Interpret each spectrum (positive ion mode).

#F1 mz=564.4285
81.069 1
89.059 2
95.085 2
109.100 3
123.116 2
124.006 15 C2H6NO3S+
133.085 2
137.131 2
171.137 5 C10H19O2+
224.236 2
227.200 6 C14H27O2+
240.231 2
306.208 100 C15H32NO3S+
320.224 2
324.219 67 C15H34NO4S+
348.216 2
528.406 9 C30H58NO4S+
546.416 5 C30H60NO5S+
ID: Ion C30H62NO6S+, likely [M+H]+ of C30H61NO6S; structure open. Likely class: Fatty Acyls. Confidence 0.99. RT 672 s.
Candidates for C30H61NO6S [M+H]+, with the chance of each: CCCCCCCCCCCCCC(O)C(=O)NC(CS(=O)(=O)O)C(O)CCCCCCCCCCCC, p=13%; not listed, p=87%

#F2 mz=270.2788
57.070 1
71.085 3 C5H11+
158.153 17 C9H20NO+
270.278 100 C17H36NO+ (precursor)
ID: Ion C17H36NO+, likely [M+H]+ of C17H35NO; structure open. Confidence 0.91. RT 636 s.
Candidates for C17H35NO [M+H]+, with the chance of each: N-octylnonanamide, CCCCCCCCNC(=O)CCCCCCCC, p=15%; N,N-dioctylformamide, CCCCCCCCN(C=O)CCCCCCCC, p=4%; not listed, p=81%

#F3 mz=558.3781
146.096 1
148.111 24 C10H14N+
149.115 2
150.127 9 C10H16N+
151.130 1
166.122 1
430.293 1
540.366 2 C33H50NO5+
541.366 1
558.376 100 C33H52NO6+ (precursor)
ID: Tentative composition C33H52NO6+. Another ion of the same compound would help confirm this. Confidence 0.61. RT 383 s.

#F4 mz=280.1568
71.085 7 C5H11+
81.069 5 C6H9+
85.101 4 C6H13+
95.085 7 C7H11+
108.010 2
126.021 100 C2H8NO3S+
137.132 2
155.142 10 C10H19O+
236.026 2
247.956 4
248.091 3
248.129 3
260.026 4
262.090 2
262.144 2
264.020 3
278.034 2
280.161 4
ID: Ion C12H26NO4S+, likely [M+H]+ of C12H25NO4S; structure open. Likely class: Fatty Acyls. Confidence 0.96. RT 392 s.

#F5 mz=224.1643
150.091 1
152.106 1
164.106 3 C10H14NO+
178.121 1
180.138 1
206.153 37 C13H20NO+
224.163 100 C13H22NO2+ (precursor)
ID: Ion C13H22NO2+, likely [M+H]+ of C13H21NO2; structure open. Confidence 0.84. RT 424 s.

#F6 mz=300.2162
85.028 5 C4H5O2+
99.043 100 C5H7O2+
139.111 1
158.117 4
241.142 28 C13H21O4+
300.216 74 C16H30NO4+ (precursor)
ID: The ion is C16H30NO4+. Likely class: Fatty Acyls. Confidence 1.00. RT 329 s.

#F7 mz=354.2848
59.049 5 C3H7O+
83.053 2
87.043 11 C4H7O2+
101.095 4
103.075 100 C5H11O2+
104.974 2
119.070 5 C5H11O3+
121.014 2
133.961 2
149.985 2
163.132 6 C8H19O3+
182.180 2
244.990 2
317.182 2
336.164 2
336.198 5
336.236 3
ID: Ion C17H40NO6+, likely [M+NH4]+ of C17H36O6; structure open. Likely class: Organooxygen compounds. Confidence 0.91. RT 533 s.
Candidates for C17H36O6 [M+NH4]+, with the chance of each: CCCCOCCOCCOCOCCOCCOCCCC, p=42%; not listed, p=58%

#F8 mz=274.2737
106.086 1
256.137 1
256.176 1
256.262 1 C16H34NO+
259.110 1
274.273 100 C16H36NO2+ (precursor)
ID: The ion is C16H36NO2+. Confidence 0.99. RT 442 s.

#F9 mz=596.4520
111.080 6 C7H11O+
147.116 4 C11H15+
156.101 36 C8H14NO2+
184.072 4
240.158 6 C13H22NO3+
266.211 9
284.220 12 C16H30NO3+
294.205 17 C17H28NO3+
295.226 7 C18H31O3+
312.215 54 C17H30NO4+
324.250 5
500.409 9 C32H54NO3+
518.417 9 C32H56NO4+
536.428 5 C32H58NO5+
542.418 24 C34H56NO4+
560.428 86 C34H58NO5+
578.439 100 C34H60NO6+
596.449 94 C34H62NO7+ (precursor)
ID: The ion is C34H62NO7+. Confidence 0.91. RT 511 s.

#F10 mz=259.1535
83.085 6 C6H11+
93.069 3
97.101 36 C7H13+
107.085 16 C8H11+
125.095 100 C8H13O+
135.080 17 C9H11O+
143.106 7 C8H15O2+
153.090 21 C9H13O2+
157.122 10 C9H17O2+
171.101 24 C9H15O3+
185.117 3
189.111 56 C9H17O4+
199.111 4
203.127 60 C10H19O4+
213.127 5
231.134 4
241.121 5
259.151 64 C13H23O5+ (precursor)
ID: Ion C13H23O5+, likely [M+H]+ of C13H22O5; structure open. Confidence 0.70. RT 339 s.

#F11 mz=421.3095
69.069 7 C5H9+
83.085 32 C6H11+
97.101 7 C7H13+
173.095 10 C12H13O+
183.116 7 C14H15+
199.111 30 C14H15O+
213.127 7 C15H17O+
225.126 6 C16H17O+
227.142 9 C16H19O+
237.126 27 C17H17O+
263.142 13 C19H19O+
265.157 29 C19H21O+
281.038 9
281.152 34 C19H21O2+
319.204 8 C23H27O+
351.116 11
403.297 34 C29H39O+
421.309 100 C29H41O2+ (precursor)
ID: The ion is C29H41O2+. Confidence 0.94. RT 646 s.

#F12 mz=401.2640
114.091 32 C6H12NO+
115.094 1
129.054 1
129.090 3
146.117 6 C7H16NO2+
161.080 1
223.143 2
224.128 1
228.159 2
241.190 4 C13H25N2O2+
242.174 100 C13H24NO3+
243.177 10
256.153 1
259.200 10 C13H27N2O3+
260.203 1
369.237 6 C19H33N2O5+
370.240 1
401.261 3 C20H37N2O6+ (precursor)
ID: Ion C20H37N2O6+, likely [M+H]+ of C20H36N2O6; structure open. Likely class: Fatty Acyls. Confidence 0.99. RT 337 s.
Candidates for C20H36N2O6 [M+H]+, with the chance of each: COC(=O)CCCCCNC(=O)CCCCCNC(=O)CCCCC(=O)OC (in silico), p=14%; not listed, p=86%

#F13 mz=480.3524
60.044 11 C2H6NO+
85.028 3
102.054 4
127.038 3
188.091 2
206.101 5 C8H16NO5+
224.112 7 C8H18NO6+
265.252 2
270.279 2
282.278 25 C18H36NO+
300.288 39 C18H38NO2+
318.299 100 C18H40NO3+
324.290 3
342.298 4 C20H40NO3+
360.310 9 C20H42NO4+
444.329 3
462.345 3
480.358 6
ID: The ion is C24H50NO8+. Confidence 1.00. RT 477 s.

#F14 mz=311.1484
187.111 6 C13H15O+
191.106 8 C12H15O2+
205.121 19 C13H17O2+
215.106 10 C14H15O2+
233.116 71 C14H17O3+
237.107 5
237.148 4 C14H21O3+
247.130 7
251.106 5
251.124 17
261.111 14 C15H17O4+
265.121 5
265.142 100 C15H21O4+
269.154 4
279.119 7
283.132 7
283.168 7
293.152 5
ID: Ion C16H23O6+, likely [M+H]+ of C16H22O6; structure open. Confidence 0.94. RT 344 s.

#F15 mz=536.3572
296.184 1
368.292 1
386.304 2 C25H40NO2+
404.313 1
474.318 5 C28H44NO5+
475.321 1
482.320 1
492.328 1
500.335 4 C30H46NO5+
501.333 1
518.345 39 C30H48NO6+
519.348 11
536.355 100 C30H50NO7+ (precursor)
ID: Tentative composition C30H50NO7+. Confidence 0.83. RT 340 s.

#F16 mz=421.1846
151.075 5 C9H11O2+
283.134 4
297.146 5 C19H21O3+
301.142 5 C18H21O4+
315.158 6 C19H23O4+
325.141 4 C20H21O4+
329.137 5 C19H21O5+
329.173 5 C20H25O4+
339.157 4 C21H23O4+
343.152 6 C20H23O5+
357.167 6 C21H25O5+
361.162 8 C20H25O6+
375.180 6
377.153 6
389.121 6
389.157 8 C21H25O7+
403.172 11 C22H27O7+
421.185 100 C22H29O8+ (precursor)
ID: Ion C22H29O8+, likely [M+H]+ of C22H28O8; structure open. Likely class: Prenol lipids. Confidence 0.92. RT 362 s.

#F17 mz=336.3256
81.069 17 C6H9+
83.085 14 C6H11+
95.085 21 C7H11+
97.100 16 C7H13+
109.101 21 C8H13+
111.116 11 C8H15+
121.101 10 C9H13+
123.116 16 C9H15+
128.106 9 C7H14NO+
135.116 15 C10H15+
137.132 10 C10H17+
142.122 9 C8H16NO+
147.116 10 C11H15+
161.132 10 C12H17+
175.147 10 C13H19+
301.288 66 C22H37+
319.298 100 C22H39O+
336.324 69 C22H42NO+ (precursor)
ID: The ion is C22H42NO+. Confidence 0.99. RT 687 s.

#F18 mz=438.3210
121.101 23 C9H13+
135.116 31 C10H15+
149.095 20 C10H13O+
153.127 52 C10H17O+
161.132 39 C12H17+
185.132 22 C14H17+
203.142 20 C14H19O+
221.153 20 C14H21O2+
283.241 37
318.278 42 C21H36NO+
325.251 38 C23H33O+
343.262 100 C23H35O2+
360.288 45 C23H38NO2+
361.272 62 C23H37O3+
378.299 86 C23H40NO3+
379.283 27 C23H39O4+
402.299 56 C25H40NO3+
420.308 50 C25H42NO4+
ID: The ion is C25H44NO5+. Confidence 0.99. RT 602 s.

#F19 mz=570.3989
156.101 13 C8H14NO2+
210.149 2
236.165 2
284.184 4 C15H26NO4+
292.189 2
310.200 11 C17H28NO4+
322.235 4 C19H32NO3+
328.210 8 C17H30NO5+
338.233 2
460.340 3 C28H46NO4+
478.351 9 C28H48NO5+
496.361 17 C28H50NO6+
516.365 6 C31H50NO5+
534.376 25 C31H52NO6+
535.379 1
552.387 58 C31H54NO7+
553.388 2
570.397 100 C31H56NO8+ (precursor)
ID: Ion C31H56NO8+, likely [M+H]+ of C31H55NO8; structure open. Confidence 0.76. RT 400 s.

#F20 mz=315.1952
187.111 24 C13H15O+
199.112 4
213.127 4 C15H17O+
227.143 6
231.138 4 C15H19O2+
241.121 5 C16H17O2+
241.157 6 C17H21O+
255.136 7 C17H19O2+
255.174 9 C18H23O+
259.132 4 C16H19O3+
269.153 3 C18H21O2+
269.189 8 C19H25O+
283.133 5
283.168 7 C19H23O2+
287.201 3
297.150 5
297.184 15 C20H25O2+
315.195 100 C20H27O3+ (precursor)
ID: The ion is C20H27O3+. Confidence 0.99. RT 550 s.

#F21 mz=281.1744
109.100 3
117.054 100 C5H9O3+
137.059 5 C8H9O2+
137.096 3
151.074 4
161.132 3
165.127 5 C11H17O+
179.142 99 C12H19O+
207.137 23 C13H19O2+
221.113 6
221.135 5
239.106 4
239.143 5
249.148 4 C15H21O3+
253.122 6
253.158 6
263.142 4
281.175 53 C16H25O4+ (precursor)
ID: The ion is C16H25O4+. Confidence 0.97. RT 493 s.

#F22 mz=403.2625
105.069 5 C8H9+
121.064 5 C8H9O+
177.127 7 C12H17O+
221.095 100 C16H13O+
233.131 5 C18H17+
261.126 14 C19H17O+
273.126 7 C20H17O+
273.163 4 C21H21+
287.178 5 C22H23+
288.150 5
301.158 16 C22H21O+
315.173 6 C23H23O+
346.191 22 C24H26O2+•
353.225 7 C27H29+
355.204 8 C26H27O+
356.211 5
371.235 47 C27H31O+
403.261 66 C28H35O2+ (precursor)
ID: Tentative composition C28H35O2+. Confidence 0.61. RT 654 s.

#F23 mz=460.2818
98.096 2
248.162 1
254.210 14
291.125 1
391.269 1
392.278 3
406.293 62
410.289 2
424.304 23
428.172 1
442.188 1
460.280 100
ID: No annotation. RT 361 s.

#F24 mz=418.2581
74.060 14 C3H8NO+
75.044 2
117.090 3
135.080 58 C9H11O+
161.095 7 C11H13O+
173.095 14 C12H13O+
175.110 1
177.127 1
190.122 1
191.106 3
208.132 15 C12H18NO2+
209.116 54 C12H17O3+
251.163 32 C15H23O3+
358.200 2
376.210 100 C21H30NO5+
386.267 1
400.245 1
418.257 70 C24H36NO5+ (precursor)
ID: Ion C24H36NO5+, likely [M+H]+ of C24H35NO5; structure open. Likely class: Benzene and substituted derivatives. Confidence 0.99. RT 377 s.
Candidates for C24H35NO5 [M+H]+, with the chance of each: CC(C)OCC(O)COc1ccc(C(C)(C)c2ccc(OCC(O)CN)cc2)cc1 (in silico), p=14%; not listed, p=86%

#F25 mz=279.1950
95.085 4
145.100 5 C11H13+
159.116 6 C12H15+
191.089 3
191.106 11 C12H15O2+
201.163 13 C15H21+
205.121 8 C13H17O2+
219.101 4
219.138 4
219.173 9 C15H23O+
223.075 5
229.159 3
237.127 4
247.135 6
247.168 100 C16H23O2+
251.142 21
261.126 4
279.196 15 C17H27O3+ (precursor)
ID: The ion is C17H27O3+. Confidence 0.99. RT 565 s.

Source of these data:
Source given for the study: environmental samples
Instrument: LTQ Orbitrap Elite
Extract: PPL solid-phase extraction
Material: seawater or river water
Method: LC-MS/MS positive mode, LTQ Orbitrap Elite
Latitude and longitude as deposited: 32.63 N, 117.14 W
Setting: surf zone
Title: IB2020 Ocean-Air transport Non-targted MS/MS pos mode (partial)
